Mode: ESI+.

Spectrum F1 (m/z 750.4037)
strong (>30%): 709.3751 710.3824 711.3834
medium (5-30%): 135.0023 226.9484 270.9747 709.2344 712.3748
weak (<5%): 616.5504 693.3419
No annotation. Retention time: 10.7 min.

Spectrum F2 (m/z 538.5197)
strong (>30%): 264.2659 [C18H34N+]
medium (5-30%): 200.9519 236.2385 [C16H30N+] 252.2688 [C17H34N+] 265.2710 282.2749
weak (<5%): 158.9616 237.2419 266.2765 283.2803
Lipid: Cer 18:1;O2/16:0 (C34H67NO3, [M+H]+). Retention time: 9.4 min.

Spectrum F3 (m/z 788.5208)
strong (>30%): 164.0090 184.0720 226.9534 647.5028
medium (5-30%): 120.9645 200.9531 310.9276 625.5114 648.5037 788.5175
Ion formula C43H76NNaO8P+; adduct and structure open. Class: Glycerophospholipids. Another ion of the same compound would help confirm this. Retention time: 12.2 min.

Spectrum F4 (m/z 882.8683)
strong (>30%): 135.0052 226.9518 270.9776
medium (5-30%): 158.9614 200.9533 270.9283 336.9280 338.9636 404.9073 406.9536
No annotation. Retention time: 11.2 min.

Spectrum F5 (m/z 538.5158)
strong (>30%): 200.9510 264.2670 [C18H34N+]
medium (5-30%): 236.2366 [C16H30N+] 252.2678 [C17H34N+] 253.2683 256.2663 265.2661 282.2800 [C18H36NO+] 311.3001
weak (<5%): 283.2758
Level 3: Cer 18:1;O2/16:0 | C34H67NO3 | [M+H]+. Retention time: 9.4 min.

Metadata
Source given for the study: animalia
Acquired on: maXis
Preparation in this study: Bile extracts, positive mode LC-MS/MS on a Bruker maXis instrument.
Material: bile
Method: positive mode LC-MS/MS, maXis
Dataset: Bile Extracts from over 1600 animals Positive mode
Keywords: Bile Acids, Animals, Bile Salts
